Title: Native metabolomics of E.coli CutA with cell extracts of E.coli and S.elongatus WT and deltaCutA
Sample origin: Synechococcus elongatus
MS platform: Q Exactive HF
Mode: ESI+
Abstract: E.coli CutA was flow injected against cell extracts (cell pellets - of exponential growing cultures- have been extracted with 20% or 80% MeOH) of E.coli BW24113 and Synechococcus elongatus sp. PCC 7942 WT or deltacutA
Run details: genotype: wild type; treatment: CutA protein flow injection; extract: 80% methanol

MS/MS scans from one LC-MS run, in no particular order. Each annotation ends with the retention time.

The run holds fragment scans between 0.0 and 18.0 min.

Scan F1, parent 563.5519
282.279 926 C18H36NO+
109.102 446 C8H13+
97.102 719 C7H13+
95.086 809 C7H11+
83.086 960 C6H11+
81.071 723 C6H9+
71.086 585 C5H11+
69.071 999 C5H9+
67.055 420 C5H7+
57.071 840 C4H9+
Scan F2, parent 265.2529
265.253 598 C18H33O+ (precursor)
135.117 392 C10H15+
109.102 393 C8H13+
97.102 731 C7H13+
95.086 741 C7H11+
83.086 965 C6H11+
81.071 679 C6H9+
69.071 999 C5H9+
67.055 358 C5H7+
55.055 506 C4H7+
Scan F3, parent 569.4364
159.117 407 C12H15+
157.102 370 C12H13+
145.101 682 C11H13+
133.101 634 C10H13+
121.102 442 C9H13+
119.086 999 C9H11+
109.102 459 C8H13+
107.086 722 C8H11+
95.086 508 C7H11+
93.071 437 C7H9+
Scan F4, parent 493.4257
109.102 539 C8H13+
95.086 999 C7H11+
85.102 426 C6H13+
83.086 535 C6H11+
81.071 762 C6H9+
71.086 610 C5H11+
69.071 679 C5H9+
67.055 594 C5H7+
57.071 963 C4H9+
55.055 334 C4H7+
Scan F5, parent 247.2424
247.242 999 C18H31+ (precursor)
149.133 607 C11H17+
135.117 944 C10H15+
121.102 971 C9H13+
109.102 395 C8H13+
107.086 646 C8H11+
95.086 609 C7H11+
93.071 719 C7H9+
81.071 621 C6H9+
67.055 394 C5H7+
Scan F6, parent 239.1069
239.107 770 C16H15O2+ (precursor)
224.084 999 C15H12O2+•
221.096 444 C16H13O+
211.112 554 C15H15O+
197.096 634 C14H13O+
196.088 327 C14H12O+•
195.081 141 C14H11O+
193.102 394 C15H13+
178.078 209 C14H10+•
133.029 134 C8H5O2+
Scan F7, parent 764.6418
764.640 448 C46H86NO7+ (precursor)
654.768 62
514.414 380 C29H56NO6+
500.400 68
496.402 89 C29H54NO5+
236.150 999 C10H22NO5+
144.970 65
144.102 136 C7H14NO2+
60.081 72
58.066 112 C3H8N+
Scan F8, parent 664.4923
523.472 999
109.102 306 C8H13+
95.086 488 C7H11+
85.102 484 C6H13+
83.086 226 C6H11+
81.070 342 C6H9+
71.086 764 C5H11+
69.071 282 C5H9+
67.055 256 C5H7+
57.071 845 C4H9+
Scan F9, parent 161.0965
161.096 999 C11H13O+ (precursor)
151.046 66
146.073 156 C10H10O+•
133.101 222 C10H13+
133.065 351 C9H9O+
133.035 71
121.065 82 C8H9O+
119.086 107 C9H11+
107.025 58
105.070 263 C8H9+
Scan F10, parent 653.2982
653.295 332 C37H41N4O7+ (precursor)
621.272 112 C36H37N4O6+
594.283 147
579.261 999 C34H35N4O5+
535.271 453
503.247 461 C32H31N4O2+
480.253 75
479.241 107
465.230 442
452.216 51
Scan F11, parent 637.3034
637.305 295 C37H41N4O6+ (precursor)
605.276 355
573.253 263
563.265 101
545.255 999 C34H33N4O3+
535.270 203 C30H37N3O6+•
503.247 102 C32H31N4O2+
485.227 128
459.218 93 C29H31O5+
458.248 93
Scan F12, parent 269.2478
219.211 536 C16H27+
135.117 671 C10H15+
121.102 631 C9H13+
97.102 690 C7H13+
95.086 591 C7H11+
83.086 951 C6H11+
81.071 730 C6H9+
69.071 999 C5H9+
57.071 633 C4H9+
55.055 441 C4H7+
Scan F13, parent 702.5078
561.488 999
135.117 243 C10H15+
121.102 267 C9H13+
97.102 244 C7H13+
95.086 406 C7H11+
83.086 373 C6H11+
81.071 501 C6H9+
69.071 460 C5H9+
67.055 312 C5H7+
55.055 241 C4H7+
Scan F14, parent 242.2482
242.248 999 C15H32NO+ (precursor)
224.789 46
167.987 23
154.052 24
102.092 104 C5H12NO+
88.076 184 C4H10NO+
74.061 58 C3H8NO+
71.086 55 C5H11+
57.071 93 C4H9+
Scan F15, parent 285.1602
285.160 281 C17H21N2O2+ (precursor)
255.113 999 C15H15N2O2+
227.118 241 C14H15N2O+
225.138 67
220.996 54
Scan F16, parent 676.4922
535.473 999 C34H63O4+
109.102 217 C8H13+
95.086 422 C7H11+
85.102 188 C6H13+
83.086 267 C6H11+
81.071 384 C6H9+
71.086 324 C5H11+
69.071 324 C5H9+
67.055 262 C5H7+
57.071 425 C4H9+
Scan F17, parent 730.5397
589.520 999 C38H69O4+
121.102 243 C9H13+
109.102 260 C8H13+
97.102 297 C7H13+
95.086 523 C7H11+
83.086 452 C6H11+
81.071 459 C6H9+
69.071 589 C5H9+
67.055 375 C5H7+
55.055 291 C4H7+

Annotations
F1 (563.5519): Composition C36H71N2O2+; not identified further. Estimated probability 1.00. RT 12.6 min.
F2 (265.2529): Composition C18H33O+; not identified further. RT 12.6 min.
F3 (569.4364): Level 3: C40H56O2 | [M+H]+ | Zeaxanthin or isomer | CC(C=CC=C(C)C=CC1=C(C)CC(O)CC1(C)C)=CC=CC=C(C)C=CC=C(C)C=CC1=C(C)CC(O)CC1(C)C. RT 13.7 min.
F4 (493.4257): Tentative composition C31H57O4+. RT 13.2 min.
F5 (247.2424): Composition C18H31+; not identified further. RT 12.6 min.
F6 (239.1069): Composition C16H15O2+; not identified further. Estimated probability 1.00. RT 13.8 min.
F7 (764.6418): DGTS or DGTA betaine lipid; DGTS 36:2; C46H85NO7; [M+H]+. Sum composition; the individual chains are not resolved. RT 12.4 min.
F8 (664.4923): Lipid: PE 30:0 (C35H70NO8P, [M+H]+). Only the total of carbons and double bonds is known. RT 13.7 min.
F9 (161.0965): Composition C11H13O+; not identified further. Estimated probability 1.00. RT 12.4 min.
F10 (653.2982): Ion C37H41N4O7+, likely [M+H]+ of C37H40N4O7; structure open. Estimated probability 0.95. RT 13.7 min.
Structure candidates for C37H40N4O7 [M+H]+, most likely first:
30% C=Cc1c(C)c2cc3nc(c4c5nc(cc6[nH]c(cc1[nH]2)c(C)c6CC)C(C)=C5C(=O)OC4(OC)C(=O)OC)C(CCC(=O)OC)C3C
24% C=Cc1c2[nH]c(c1C)C=C1N=C(C(=C(O)C(=O)OC)C3=NC(=CC4=NC(=C2)C(C)=C4CC)C(C)=C3C(=O)OC)C(CCC(=O)OC)C1C
3% CCC1=C(C=O)c2cc3[nH]c(cc4nc(c5c6[nH]c(cc1n2)c(C)c6C(=O)C5(OC)C(=O)OC)C(CCC(=O)OC)C4C)c(C)c3CC (in silico)
43% something else
F11 (637.3034): Ion C37H41N4O6+, likely [M+H]+ of C37H40N4O6; structure open. Likely class: Tetrapyrroles and derivatives. Estimated probability 0.97. RT 13.5 min.
Structure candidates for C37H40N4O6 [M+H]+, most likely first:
26% C=Cc1c(C)c2cc3nc(c(CC(=O)OC)c4nc(cc5[nH]c(cc1[nH]2)c(C)c5CC)C(C)=C4C(=O)OC)C(=CCC(=O)OC)C3C
3% C=Cc1c(C)c2cc3nc(c(CCC(=O)OC)c4nc(cc5[nH]c(cc1[nH]2)c(C)c5CC)C(C)=C4C(=O)OC)C(CCC(=O)O)=C3C
71% something else
F12 (269.2478): Composition C17H33O2+; not identified further. Estimated probability 1.00. RT 13.2 min.
Structure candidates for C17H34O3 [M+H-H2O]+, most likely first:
7% methyl 7-hydroxyhexadecanoate, CCCCCCCCCC(O)CCCCCC(=O)OC
7% methyl 10-hydroxyhexadecanoate, CCCCCCC(O)CCCCCCCCC(=O)OC
6% methyl 8-hydroxyhexadecanoate, CCCCCCCCC(O)CCCCCCC(=O)OC
5% methyl 6-hydroxyhexadecanoate, CCCCCCCCCCC(O)CCCCC(=O)OC
3% methyl 9-hydroxyhexadecanoate, CCCCCCCC(O)CCCCCCCC(=O)OC
72% something else
F13 (702.5078): Lipid: PE 33:2 (C38H72NO8P, [M+H]+). Only the total of carbons and double bonds is known. RT 13.2 min.
F14 (242.2482): Ion C15H32NO+, likely [M+H]+ of C15H31NO; structure open. RT 12.2 min.
Structure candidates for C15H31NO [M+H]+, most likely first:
19% Pentadecanamide, CCCCCCCCCCCCCCC(N)=O
18% 4-undecylmorpholine, CCCCCCCCCCCN1CCOCC1
63% something else
F15 (285.1602): Ion C17H21N2O2+, likely [M+H]+ of C17H20N2O2; structure open. Estimated probability 0.92. RT 12.2 min.
F16 (676.4922): PE 31:1, C36H70NO8P, [M+H]+; phosphatidylethanolamine by its class-specific fragments. Only the total of carbons and double bonds is known. RT 12.6 min.
F17 (730.5397): PE 35:2, C40H76NO8P, [M+H]+; phosphatidylethanolamine by its class-specific fragments. RT 12.9 min.
